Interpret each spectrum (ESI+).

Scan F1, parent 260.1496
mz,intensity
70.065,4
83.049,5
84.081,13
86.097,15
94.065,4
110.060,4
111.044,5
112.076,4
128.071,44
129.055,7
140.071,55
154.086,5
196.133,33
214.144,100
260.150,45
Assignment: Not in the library, but it fragments like Leucinopine (CC(C)CC(NC(CCC(=O)O)C(=O)O)C(=O)O) offset by -1.9793 = +CH2 -O. (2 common, 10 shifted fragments) Formula C12H21NO5, [M+H]+. The link is tentative. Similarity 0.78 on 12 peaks. Observed at 7.5 min.
Peak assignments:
260.150: C12H22NO5+ (precursor)
214.144: C11H20NO3+
196.133: C11H18NO2+
154.086: C8H12NO2+
140.071: C7H10NO2+
129.055: C6H9O3+
128.071: C6H10NO2+
112.076: C6H10NO+
94.065: C6H8N+
86.097: C5H12N+
84.081: C5H10N+
83.049: C5H7O+

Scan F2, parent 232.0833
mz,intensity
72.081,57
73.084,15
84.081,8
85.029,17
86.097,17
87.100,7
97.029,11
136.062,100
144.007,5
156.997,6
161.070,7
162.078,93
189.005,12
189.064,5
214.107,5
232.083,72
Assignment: Ion formula C10H10N5O2+; adduct and structure open. Observed at 5.7 min.
Peak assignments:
232.083: C10H10N5O2+ (precursor)
162.078: C7H8N5+
136.062: C5H6N5+
97.029: C5H5O2+
85.029: C4H5O2+

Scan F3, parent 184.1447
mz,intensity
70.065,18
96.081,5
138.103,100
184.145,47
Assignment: Ion formula C9H18N3O+; adduct and structure open. Observed at 7.5 min.
Peak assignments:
184.145: C9H18N3O+ (precursor)
138.103: C7H12N3+
96.081: C6H10N+
70.065: C4H8N+

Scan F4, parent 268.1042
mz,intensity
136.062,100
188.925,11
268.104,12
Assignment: Ion formula C10H14N5O4+; adduct and structure open. Observed at 4.8 min.
Peak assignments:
268.104: C10H14N5O4+ (precursor)
136.062: C5H6N5+

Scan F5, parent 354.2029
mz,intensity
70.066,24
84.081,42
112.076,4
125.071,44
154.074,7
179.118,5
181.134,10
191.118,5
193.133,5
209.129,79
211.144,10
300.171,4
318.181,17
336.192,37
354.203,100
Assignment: Ion formula probably C17H28N3O5+. Observed at 5.6 min.
Peak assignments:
354.203: C17H28N3O5+ (precursor)
336.192: C17H26N3O4+
318.181: C17H24N3O3+
300.171: C17H22N3O2+
211.144: C11H19N2O2+
209.129: C11H17N2O2+
193.133: C11H17N2O+
191.118: C11H15N2O+
181.134: C10H17N2O+
179.118: C10H15N2O+
125.071: C6H9N2O+
112.076: C6H10NO+
84.081: C5H10N+
70.066: C4H8N+

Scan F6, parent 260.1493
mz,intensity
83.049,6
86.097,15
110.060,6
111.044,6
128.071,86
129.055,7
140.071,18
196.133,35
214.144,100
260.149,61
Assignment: Ion C12H22NO5+, likely [M+H]+ of C12H21NO5; structure open. Observed at 6.8 min.
Peak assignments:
260.149: C12H22NO5+ (precursor)
214.144: C11H20NO3+
196.133: C11H18NO2+
140.071: C7H10NO2+
129.055: C6H9O3+
128.071: C6H10NO2+
111.044: C6H7O2+
110.060: C6H8NO+
86.097: C5H12N+
83.049: C5H7O+

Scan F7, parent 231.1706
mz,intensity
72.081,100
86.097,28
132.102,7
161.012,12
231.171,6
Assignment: Ion C11H23N2O3+, likely [M+H]+ of C11H22N2O3; structure open. Observed at 5.7 min.
Peak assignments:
231.171: C11H23N2O3+ (precursor)
132.102: C6H14NO2+
86.097: C5H12N+
72.081: C4H10N+
Candidates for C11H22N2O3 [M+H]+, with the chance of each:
8% Valylleucine, CC(C)CC(NC(=O)C(N)C(C)C)C(=O)O
5% ValylIsoleucine, CCC(C)C(NC(=O)C(N)C(C)C)C(=O)O
87% other

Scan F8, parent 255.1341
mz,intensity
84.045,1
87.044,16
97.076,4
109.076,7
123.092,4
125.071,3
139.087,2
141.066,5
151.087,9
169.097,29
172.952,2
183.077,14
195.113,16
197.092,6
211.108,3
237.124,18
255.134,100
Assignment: Ion formula C12H19N2O4+; adduct and structure open. Observed at 5.1 min.
Peak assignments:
255.134: C12H19N2O4+ (precursor)
237.124: C12H17N2O3+
211.108: C10H15N2O3+
197.092: C9H13N2O3+
195.113: C10H15N2O2+
183.077: C8H11N2O3+
169.097: C8H13N2O2+
151.087: C8H11N2O+
141.066: C6H9N2O2+
139.087: C7H11N2O+
125.071: C6H9N2O+
123.092: C7H11N2+
109.076: C6H9N2+
97.076: C5H9N2+
87.044: C4H7O2+
84.045: C4H6NO+

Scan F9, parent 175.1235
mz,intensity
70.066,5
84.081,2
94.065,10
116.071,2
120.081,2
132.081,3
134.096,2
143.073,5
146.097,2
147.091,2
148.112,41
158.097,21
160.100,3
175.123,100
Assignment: Ion formula C11H15N2+; adduct and structure open. Observed at 7.5 min.
Peak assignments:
175.123: C11H15N2+ (precursor)
158.097: C11H12N+
148.112: C10H14N+
147.091: C9H11N2+
146.097: C10H12N+
143.073: C10H9N+•
134.096: C9H12N+
132.081: C9H10N+
120.081: C8H10N+
94.065: C6H8N+
84.081: C5H10N+
70.066: C4H8N+

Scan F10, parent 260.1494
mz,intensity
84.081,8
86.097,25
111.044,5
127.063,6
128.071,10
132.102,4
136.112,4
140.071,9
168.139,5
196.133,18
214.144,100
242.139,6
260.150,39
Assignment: Level 3: related to the [M+H]+ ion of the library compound, CC(C)CC(NCCCCCC(=O)O)C(=O)O, with +O -H2 (+13.9793 Da). (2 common, 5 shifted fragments) That gives C12H21NO5 ([M+H]+). Most simply CH2 oxidized to a carbonyl, position undetermined. Treat the relationship as a lead only. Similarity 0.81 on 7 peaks. Observed at 5.9 min.
Peak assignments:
260.150: C12H22NO5+ (precursor)
214.144: C11H20NO3+
196.133: C11H18NO2+
168.139: C10H18NO+
140.071: C7H10NO2+
132.102: C6H14NO2+
128.071: C6H10NO2+
111.044: C6H7O2+
86.097: C5H12N+

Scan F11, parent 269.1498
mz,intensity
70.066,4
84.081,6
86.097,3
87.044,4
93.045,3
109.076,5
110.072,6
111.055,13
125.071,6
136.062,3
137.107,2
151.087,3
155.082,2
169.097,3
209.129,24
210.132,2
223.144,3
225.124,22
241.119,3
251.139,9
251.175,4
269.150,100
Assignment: Ion formula probably C13H21N2O4+. Observed at 7.8 min.
Peak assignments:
269.150: C13H21N2O4+ (precursor)
251.139: C13H19N2O3+
241.119: C11H17N2O4+
225.124: C11H17N2O3+
223.144: C12H19N2O2+
209.129: C11H17N2O2+
169.097: C8H13N2O2+
155.082: C7H11N2O2+
151.087: C8H11N2O+
137.107: C8H13N2+
125.071: C6H9N2O+
111.055: C5H7N2O+
109.076: C6H9N2+
93.045: C5H5N2+
87.044: C4H7O2+
86.097: C5H12N+
84.081: C5H10N+
70.066: C4H8N+

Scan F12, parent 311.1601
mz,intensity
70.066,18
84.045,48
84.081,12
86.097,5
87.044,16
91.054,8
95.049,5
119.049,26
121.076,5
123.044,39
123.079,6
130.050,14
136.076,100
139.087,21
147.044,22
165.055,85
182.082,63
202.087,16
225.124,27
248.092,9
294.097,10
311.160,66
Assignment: Ion formula C15H23N2O5+; adduct and structure open. Class: Carboxylic acids and derivatives. Observed at 7.5 min.
Peak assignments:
311.160: C15H23N2O5+ (precursor)
248.092: C13H14NO4+
225.124: C11H17N2O3+
202.087: C12H12NO2+
182.082: C9H12NO3+
165.055: C9H9O3+
147.044: C9H7O2+
139.087: C7H11N2O+
136.076: C8H10NO+
130.050: C5H8NO3+
123.044: C7H7O2+
121.076: C7H9N2+
119.049: C8H7O+
95.049: C6H7O+
91.054: C7H7+
87.044: C4H7O2+
86.097: C5H12N+
84.081: C5H10N+
84.045: C4H6NO+
70.066: C4H8N+

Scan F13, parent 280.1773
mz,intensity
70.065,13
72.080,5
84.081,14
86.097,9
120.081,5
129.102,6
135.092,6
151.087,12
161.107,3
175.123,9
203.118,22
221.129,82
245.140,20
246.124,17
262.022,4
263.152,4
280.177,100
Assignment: Ion formula probably C13H22N5O2+. Another ion of the same compound would help confirm this. Observed at 7.7 min.
Peak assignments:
280.177: C13H22N5O2+ (precursor)
245.140: C13H17N4O+
221.129: C12H17N2O2+
203.118: C12H15N2O+
175.123: C11H15N2+
161.107: C10H13N2+
151.087: C8H11N2O+
135.092: C8H11N2+
129.102: C6H13N2O+
120.081: C8H10N+
86.097: C5H12N+
84.081: C5H10N+
72.080: C4H10N+
70.065: C4H8N+

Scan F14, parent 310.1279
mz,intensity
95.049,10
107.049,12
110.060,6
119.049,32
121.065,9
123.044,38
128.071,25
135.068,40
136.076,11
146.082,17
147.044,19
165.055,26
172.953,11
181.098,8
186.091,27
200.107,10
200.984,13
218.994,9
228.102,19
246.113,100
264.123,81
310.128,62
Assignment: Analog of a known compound (O=C(O)CCCCCNC(Cc1ccc(O)cc1)C(=O)O); mass difference +13.9793, +O -H2. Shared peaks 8, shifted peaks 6. Ion C15H20NO6+, neutral C15H19NO6. Treat the relationship as a lead only. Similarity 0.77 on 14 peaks. Observed at 6.9 min.
Peak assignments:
310.128: C15H20NO6+ (precursor)
264.123: C14H18NO4+
246.113: C14H16NO3+
165.055: C9H9O3+
147.044: C9H7O2+
146.082: C6H12NO3+
136.076: C8H10NO+
128.071: C6H10NO2+
123.044: C7H7O2+
121.065: C8H9O+
119.049: C8H7O+
110.060: C6H8NO+
107.049: C7H7O+

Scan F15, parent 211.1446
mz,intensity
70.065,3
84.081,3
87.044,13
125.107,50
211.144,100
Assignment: Ion formula C11H19N2O2+; adduct and structure open. Observed at 7.5 min.
Peak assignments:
211.144: C11H19N2O2+ (precursor)
125.107: C7H13N2+
87.044: C4H7O2+
84.081: C5H10N+
70.065: C4H8N+

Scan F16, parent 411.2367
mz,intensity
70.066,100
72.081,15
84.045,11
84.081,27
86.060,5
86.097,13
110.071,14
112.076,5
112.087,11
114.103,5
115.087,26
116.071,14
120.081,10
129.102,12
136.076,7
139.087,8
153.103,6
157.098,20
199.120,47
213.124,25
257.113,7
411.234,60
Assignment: Ion C18H31N6O5+, likely [M+H]+ of C18H30N6O5; structure open. Observed at 7.4 min.
Peak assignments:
411.234: C18H31N6O5+ (precursor)
257.113: C11H17N2O5+
213.124: C10H17N2O3+
199.120: C8H15N4O2+
157.098: C7H13N2O2+
153.103: C8H13N2O+
139.087: C7H11N2O+
136.076: C8H10NO+
129.102: C6H13N2O+
120.081: C8H10N+
116.071: C5H10NO2+
115.087: C5H11N2O+
114.103: C5H12N3+
112.087: C5H10N3+
112.076: C6H10NO+
110.071: C5H8N3+
86.097: C5H12N+
86.060: C4H8NO+
84.081: C5H10N+
84.045: C4H6NO+
72.081: C4H10N+
70.066: C4H8N+
Candidates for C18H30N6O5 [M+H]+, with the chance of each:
16% CC(=O)NC(CCCNC(=N)N)C(=O)N1CCCC1C(=O)N1CCCC1C(=O)O (in silico)
84% other

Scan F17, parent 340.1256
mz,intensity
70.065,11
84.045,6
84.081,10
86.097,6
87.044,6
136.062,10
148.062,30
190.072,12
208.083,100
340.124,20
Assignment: Ion C13H18N5O6+, likely [M+H]+ of C13H17N5O6; structure open. Observed at 7.6 min.
Peak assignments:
340.124: C13H18N5O6+ (precursor)
208.083: C8H10N5O2+
190.072: C8H8N5O+
148.062: C6H6N5+
136.062: C5H6N5+
87.044: C4H7O2+
86.097: C5H12N+
84.081: C5H10N+
84.045: C4H6NO+
70.065: C4H8N+
Candidates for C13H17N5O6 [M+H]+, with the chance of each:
14% O=C(O)CCNc1ncnc2c1ncn2C1OC(CO)C(O)C1O (in silico)
86% other

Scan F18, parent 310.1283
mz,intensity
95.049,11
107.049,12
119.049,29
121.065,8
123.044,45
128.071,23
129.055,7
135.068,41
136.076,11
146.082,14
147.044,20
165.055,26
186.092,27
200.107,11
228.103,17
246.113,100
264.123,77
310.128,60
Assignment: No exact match. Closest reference: a known compound, O=C(O)CCCCCNC(Cc1ccc(O)cc1)C(=O)O ([M+H]+ 296.1492), shifted by +13.9793 (+O -H2). (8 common, 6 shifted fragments) That gives C15H19NO6 ([M+H]+). Probably CH2 oxidized to a carbonyl; the site is not known. The scaffold is a hypothesis. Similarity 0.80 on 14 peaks. Observed at 6.5 min.
Peak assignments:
310.128: C15H20NO6+ (precursor)
264.123: C14H18NO4+
246.113: C14H16NO3+
165.055: C9H9O3+
147.044: C9H7O2+
146.082: C6H12NO3+
136.076: C8H10NO+
129.055: C6H9O3+
128.071: C6H10NO2+
123.044: C7H7O2+
121.065: C8H9O+
119.049: C8H7O+
107.049: C7H7O+

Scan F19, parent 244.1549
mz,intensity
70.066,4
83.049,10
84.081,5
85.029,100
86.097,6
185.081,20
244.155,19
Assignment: Lipid CAR 5:1 (C12H22NO4, [M]+), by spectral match. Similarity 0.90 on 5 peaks. Observed at 7.4 min.
Peak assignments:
244.155: C12H22NO4+ (precursor)
185.081: C9H13O4+
85.029: C4H5O2+
83.049: C5H7O+

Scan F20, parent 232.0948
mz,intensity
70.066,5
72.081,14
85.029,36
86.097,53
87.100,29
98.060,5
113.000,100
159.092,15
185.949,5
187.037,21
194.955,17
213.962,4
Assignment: Ion formula C11H15NNaO3+; adduct and structure open. Another ion of the same compound would help confirm this. Observed at 6.1 min.
Peak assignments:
187.037: C9H8NaO3+
98.060: C5H8NO+
86.097: C5H12N+
85.029: C4H5O2+
72.081: C4H10N+
70.066: C4H8N+

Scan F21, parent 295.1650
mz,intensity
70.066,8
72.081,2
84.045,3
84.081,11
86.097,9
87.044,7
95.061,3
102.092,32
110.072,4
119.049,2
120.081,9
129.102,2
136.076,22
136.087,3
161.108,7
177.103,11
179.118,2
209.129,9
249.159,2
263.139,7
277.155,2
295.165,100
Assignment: Ion C15H23N2O4+, likely [M+H]+ of C15H22N2O4; structure open. Class: Carboxylic acids and derivatives. Observed at 7.6 min.
Peak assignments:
295.165: C15H23N2O4+ (precursor)
277.155: C15H21N2O3+
263.139: C14H19N2O3+
249.159: C14H21N2O2+
209.129: C11H17N2O2+
179.118: C10H15N2O+
177.103: C10H13N2O+
161.108: C10H13N2+
136.076: C8H10NO+
129.102: C6H13N2O+
120.081: C8H10N+
119.049: C8H7O+
102.092: C5H12NO+
95.061: C5H7N2+
87.044: C4H7O2+
86.097: C5H12N+
84.081: C5H10N+
84.045: C4H6NO+
72.081: C4H10N+
70.066: C4H8N+

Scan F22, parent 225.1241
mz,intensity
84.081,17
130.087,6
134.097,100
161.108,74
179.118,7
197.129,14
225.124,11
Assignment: Ion formula C11H17N2O3+; adduct and structure open. Observed at 7.8 min.
Peak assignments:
225.124: C11H17N2O3+ (precursor)
197.129: C10H17N2O2+
179.118: C10H15N2O+
161.108: C10H13N2+
134.097: C9H12N+
130.087: C6H12NO2+
84.081: C5H10N+

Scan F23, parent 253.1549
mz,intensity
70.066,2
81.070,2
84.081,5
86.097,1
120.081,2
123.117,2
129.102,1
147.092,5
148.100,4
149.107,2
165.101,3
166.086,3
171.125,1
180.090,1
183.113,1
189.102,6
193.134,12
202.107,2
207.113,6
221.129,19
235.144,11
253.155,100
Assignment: Ion formula probably C13H21N2O3+. Observed at 7.6 min.
Peak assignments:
253.155: C13H21N2O3+ (precursor)
235.144: C13H19N2O2+
221.129: C12H17N2O2+
207.113: C11H15N2O2+
193.134: C11H17N2O+
189.102: C11H13N2O+
183.113: C9H15N2O2+
166.086: C9H12NO2+
149.107: C9H13N2+
148.100: C9H12N2+•
147.092: C9H11N2+
129.102: C6H13N2O+
123.117: C9H15+
120.081: C8H10N+
86.097: C5H12N+
84.081: C5H10N+
81.070: C6H9+
70.066: C4H8N+

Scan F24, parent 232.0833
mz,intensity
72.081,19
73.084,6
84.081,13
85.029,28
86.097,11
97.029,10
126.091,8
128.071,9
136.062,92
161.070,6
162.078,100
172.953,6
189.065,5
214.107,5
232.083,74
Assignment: Ion formula C10H10N5O2+; adduct and structure open. Observed at 5.2 min.
Peak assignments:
232.083: C10H10N5O2+ (precursor)
162.078: C7H8N5+
136.062: C5H6N5+
97.029: C5H5O2+
85.029: C4H5O2+

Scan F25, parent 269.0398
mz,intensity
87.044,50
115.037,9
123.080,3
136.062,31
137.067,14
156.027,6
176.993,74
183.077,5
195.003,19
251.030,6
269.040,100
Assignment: Ion C6H15NaO8P+, likely [M+Na]+ of C6H15O8P; structure open. Observed at 4.9 min.
Peak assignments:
269.040: C6H15NaO8P+ (precursor)
251.030: C6H13NaO7P+
195.003: C3H9NaO6P+
176.993: C3H7NaO5P+
115.037: C3H8NaO3+
87.044: C4H7O2+
Candidates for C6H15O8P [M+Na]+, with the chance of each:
49% glycero-3-phospho-(1'-glycerol), O=P(O)(OCC(O)CO)OCC(O)CO
5% bis(1,3-dihydroxypropan-2-yl) hydrogen phosphate, O=P(O)(OC(CO)CO)OC(CO)CO
46% other

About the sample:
Organism: Penicillium
Mass spectrometer: Q Exactive
Extract: methanol-water (1:1)
Method: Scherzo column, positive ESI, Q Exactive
Time: 24 h
Material: fungal Mycelia
Study: Tomato Endophyte Positive Mode
Accession: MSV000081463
